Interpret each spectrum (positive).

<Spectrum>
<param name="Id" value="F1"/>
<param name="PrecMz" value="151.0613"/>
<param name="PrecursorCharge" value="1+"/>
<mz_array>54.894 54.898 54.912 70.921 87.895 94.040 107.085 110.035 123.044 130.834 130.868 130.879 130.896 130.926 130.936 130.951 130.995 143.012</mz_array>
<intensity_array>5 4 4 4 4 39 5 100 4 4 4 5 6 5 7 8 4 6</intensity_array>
<assignment>"" "" "" "" "" "C4H4N3+ (loss of C2H3NO)" "" "C4H4N3O+ (loss of C2H3N)" "" "" "" "" "" "" "" "" "" ""</assignment>
</Spectrum>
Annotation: Composition C6H7N4O+; not identified further. Estimated probability 0.98. RT 1.8 min.

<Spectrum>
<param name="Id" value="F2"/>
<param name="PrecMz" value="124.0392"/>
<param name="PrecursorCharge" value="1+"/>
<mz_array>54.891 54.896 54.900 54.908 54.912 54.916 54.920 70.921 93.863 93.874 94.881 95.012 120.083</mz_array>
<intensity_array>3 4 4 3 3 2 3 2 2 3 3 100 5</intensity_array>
<assignment>"" "" "" "" "" "" "" "" "" "" "" "C5H3O2+ (loss of CH3N)" ""</assignment>
</Spectrum>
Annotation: Composition C6H6NO2+; not identified further. Estimated probability 0.91. RT 2.8 min.

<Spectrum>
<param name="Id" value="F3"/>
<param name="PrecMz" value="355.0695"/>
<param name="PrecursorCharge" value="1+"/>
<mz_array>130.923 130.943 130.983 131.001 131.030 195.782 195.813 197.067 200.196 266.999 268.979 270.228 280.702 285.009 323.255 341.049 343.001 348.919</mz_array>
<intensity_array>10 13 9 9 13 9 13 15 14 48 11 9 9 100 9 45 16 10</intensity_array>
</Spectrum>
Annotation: No confident match or formula. RT 3.0 min.

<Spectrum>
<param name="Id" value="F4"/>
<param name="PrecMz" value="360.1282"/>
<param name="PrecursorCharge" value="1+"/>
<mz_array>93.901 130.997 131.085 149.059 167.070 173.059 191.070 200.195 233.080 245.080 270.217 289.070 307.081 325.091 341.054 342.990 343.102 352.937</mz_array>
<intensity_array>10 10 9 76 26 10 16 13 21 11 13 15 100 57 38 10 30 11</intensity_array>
<assignment>"" "" "C10H11+" "C9H9O2+" "C9H11O3+" "C11H9O2+" "C11H11O3+" "" "C13H13O4+" "C14H13O4+" "" "C15H13O6+ (loss of H9NO3)" "C15H15O7+ (loss of 2 H2O + NH3)" "C15H17O8+ (loss of H2O + NH3)" "" "" "C15H19O9+ (loss of NH3)" ""</assignment>
</Spectrum>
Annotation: Ion C15H22NO9+, likely [M+NH4]+ of C15H18O9; structure open. Class: Organooxygen compounds. Estimated probability 0.94. RT 4.7 min.

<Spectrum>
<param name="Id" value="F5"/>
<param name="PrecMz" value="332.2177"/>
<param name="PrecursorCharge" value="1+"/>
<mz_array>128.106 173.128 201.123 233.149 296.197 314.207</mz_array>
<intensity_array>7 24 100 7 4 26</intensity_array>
<assignment>"C7H14NO+" "C8H17N2O2+" "C9H17N2O3+" "C10H21N2O4+ (loss of C5H9NO)" "C15H26N3O3+ (loss of 2 H2O)" "C15H28N3O4+ (loss of H2O)"</assignment>
</Spectrum>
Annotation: Ion C15H30N3O5+, likely [M+H]+ of C15H29N3O5; structure open. Estimated probability 0.99. RT 4.9 min.

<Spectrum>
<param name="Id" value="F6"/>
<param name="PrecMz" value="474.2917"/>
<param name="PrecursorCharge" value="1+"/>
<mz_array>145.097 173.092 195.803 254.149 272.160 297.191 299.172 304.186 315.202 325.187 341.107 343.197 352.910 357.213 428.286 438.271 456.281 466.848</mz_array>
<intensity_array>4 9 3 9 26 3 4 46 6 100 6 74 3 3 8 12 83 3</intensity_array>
<assignment>"" "C7H13N2O3+" "" "C12H20N3O3+" "C12H22N3O4+" "" "" "C13H26N3O5+" "C14H27N4O4+" "C15H25N4O4+" "" "C15H27N4O5+" "" "" "C20H38N5O5+ (loss of CH2O2)" "C21H36N5O5+ (loss of 2 H2O)" "C21H38N5O6+ (loss of H2O)" ""</assignment>
</Spectrum>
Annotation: Ion C21H40N5O7+, likely [M+H]+ of C21H39N5O7; structure open. Estimated probability 0.95. RT 5.0 min.

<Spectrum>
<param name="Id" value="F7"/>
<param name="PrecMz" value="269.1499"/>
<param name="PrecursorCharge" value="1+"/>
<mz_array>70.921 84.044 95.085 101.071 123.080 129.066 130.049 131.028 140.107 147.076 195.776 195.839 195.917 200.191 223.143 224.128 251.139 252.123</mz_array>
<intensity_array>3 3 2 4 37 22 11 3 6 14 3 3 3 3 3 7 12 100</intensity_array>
<assignment>"" "" "" "" "C8H11O+" "C5H9N2O2+" "C5H8NO3+" "" "C8H14NO+" "C5H11N2O3+" "" "" "" "" "" "C12H18NO3+ (loss of CH3NO)" "C13H19N2O3+ (loss of H2O)" "C13H18NO4+ (loss of NH3)"</assignment>
</Spectrum>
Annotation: Ion formula probably C13H21N2O4+. Estimated probability 0.77. RT 5.9 min.

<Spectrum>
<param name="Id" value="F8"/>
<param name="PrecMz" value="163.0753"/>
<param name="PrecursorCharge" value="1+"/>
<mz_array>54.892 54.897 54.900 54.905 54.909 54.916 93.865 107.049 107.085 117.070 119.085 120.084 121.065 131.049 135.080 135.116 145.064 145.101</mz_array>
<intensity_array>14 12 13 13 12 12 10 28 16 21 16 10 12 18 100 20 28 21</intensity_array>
<assignment>"" "" "" "" "" "" "" "C7H7O+ (loss of C3H4O)" "C8H11+ (loss of C2O2)" "C9H9+ (loss of CH2O2)" "C9H11+ (loss of CO2)" "" "C8H9O+ (loss of C2H2O)" "C9H7O+ (loss of CH4O)" "C9H11O+ (loss of CO)" "" "C10H9O+ (loss of H2O)" ""</assignment>
</Spectrum>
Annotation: Composition C10H11O2+; not identified further. Estimated probability 0.99. RT 6.2 min.

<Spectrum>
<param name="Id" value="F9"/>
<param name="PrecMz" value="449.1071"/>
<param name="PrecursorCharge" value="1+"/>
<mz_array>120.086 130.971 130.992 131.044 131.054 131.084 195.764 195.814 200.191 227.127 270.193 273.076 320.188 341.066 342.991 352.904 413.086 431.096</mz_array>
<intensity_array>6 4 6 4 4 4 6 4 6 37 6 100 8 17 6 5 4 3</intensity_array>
<assignment>"" "" "" "" "" "" "" "" "" "" "" "C15H13O5+" "" "" "" "" "C21H17O9+ (loss of 2 H2O)" ""</assignment>
</Spectrum>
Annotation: Composition C21H21O11+; not identified further. Estimated probability 0.96. RT 6.4 min.

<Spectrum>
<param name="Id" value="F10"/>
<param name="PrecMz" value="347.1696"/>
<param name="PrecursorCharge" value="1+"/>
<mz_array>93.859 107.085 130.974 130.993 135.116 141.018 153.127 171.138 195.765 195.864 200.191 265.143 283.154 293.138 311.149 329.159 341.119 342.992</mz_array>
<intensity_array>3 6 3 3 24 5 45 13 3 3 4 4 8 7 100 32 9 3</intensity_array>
<assignment>"" "C8H11+" "" "" "C10H15+" "C6H5O4+" "C10H17O+" "C10H19O2+" "" "" "" "C15H21O4+ (loss of CH6O4)" "C15H23O5+ (loss of CH2O2 + H2O)" "C16H21O5+ (loss of 3 H2O)" "C16H23O6+ (loss of 2 H2O)" "C16H25O7+ (loss of H2O)" "" ""</assignment>
</Spectrum>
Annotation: C16H27O8+ fits the precursor and fragments; [M+H]+ of C16H26O8. Structure not assigned. RT 6.4 min.

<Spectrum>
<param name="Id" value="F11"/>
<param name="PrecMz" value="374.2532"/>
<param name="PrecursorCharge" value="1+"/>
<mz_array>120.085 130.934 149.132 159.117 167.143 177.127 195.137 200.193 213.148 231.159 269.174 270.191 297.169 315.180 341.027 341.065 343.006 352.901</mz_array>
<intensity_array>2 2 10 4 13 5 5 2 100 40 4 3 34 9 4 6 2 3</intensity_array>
<assignment>"" "" "C11H17+" "C12H15+" "C11H19O+" "C12H17O+" "C12H19O2+" "" "C12H21O3+" "C12H23O4+" "" "" "C16H25O5+ (loss of C3H11NO)" "C16H27O6+ (loss of C3H9N)" "" "" "" ""</assignment>
</Spectrum>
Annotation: Composition C19H36NO6+; not identified further. Estimated probability 1.00. RT 7.0 min.

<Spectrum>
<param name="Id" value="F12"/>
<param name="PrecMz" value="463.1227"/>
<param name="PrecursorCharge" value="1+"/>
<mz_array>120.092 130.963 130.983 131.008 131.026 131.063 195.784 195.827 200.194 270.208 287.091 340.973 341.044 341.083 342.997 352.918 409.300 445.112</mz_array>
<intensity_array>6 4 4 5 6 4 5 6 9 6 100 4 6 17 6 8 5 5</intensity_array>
<assignment>"" "" "" "" "" "" "" "" "" "" "C16H15O5+" "" "" "" "" "" "" "C22H21O10+ (loss of H2O)"</assignment>
</Spectrum>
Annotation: Composition C22H23O11+; not identified further. Estimated probability 0.92. RT 7.7 min.

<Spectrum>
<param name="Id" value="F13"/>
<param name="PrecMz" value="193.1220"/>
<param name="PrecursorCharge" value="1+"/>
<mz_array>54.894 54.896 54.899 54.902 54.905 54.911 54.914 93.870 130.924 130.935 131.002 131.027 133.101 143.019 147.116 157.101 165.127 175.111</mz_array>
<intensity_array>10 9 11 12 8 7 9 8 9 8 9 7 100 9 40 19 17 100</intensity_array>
<assignment>"" "" "" "" "" "" "" "" "" "" "" "" "C10H13+ (loss of C2H4O2)" "" "C11H15+ (loss of CH2O2)" "C12H13+ (loss of 2 H2O)" "C11H17O+ (loss of CO)" "C12H15O+ (loss of H2O)"</assignment>
</Spectrum>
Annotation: Composition C12H17O2+; not identified further. Estimated probability 0.99. RT 8.3 min.
Ranked candidates for C12H16O2 [M+H]+: 5,8a-dimethyl-3,4,7,8-tetrahydro-2H-naphthalene-1,6-dione, CC1=C2CCCC(=O)C2(C)CCC1=O: 0.09 | 6-hydroxy-4a,5-dimethyl-3,4,5,6-tetrahydronaphthalen-2-one, CC1C(O)C=CC2=CC(=O)CCC21C: 0.06 | none of these: 0.85

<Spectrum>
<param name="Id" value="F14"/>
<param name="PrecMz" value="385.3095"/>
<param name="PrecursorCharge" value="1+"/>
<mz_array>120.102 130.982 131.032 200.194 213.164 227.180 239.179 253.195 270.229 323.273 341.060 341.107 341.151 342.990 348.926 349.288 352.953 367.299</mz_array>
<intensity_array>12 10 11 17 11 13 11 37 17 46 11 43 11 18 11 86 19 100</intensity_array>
<assignment>"" "" "" "" "C16H21+" "" "C18H23+" "C19H25+" "" "C24H35+ (loss of C2H6O2)" "" "" "" "" "" "C26H37+ (loss of 2 H2O)" "" "C26H39O+ (loss of H2O)"</assignment>
</Spectrum>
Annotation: Composition C26H41O2+; not identified further. Estimated probability 0.96. RT 8.3 min.

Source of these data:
Species: Homo sapiens
Acquired on: LTQ Orbitrap
Time: 48 h
Method: positive ionization, DDA, LTQ Orbitrap
Material: urine
Treatment: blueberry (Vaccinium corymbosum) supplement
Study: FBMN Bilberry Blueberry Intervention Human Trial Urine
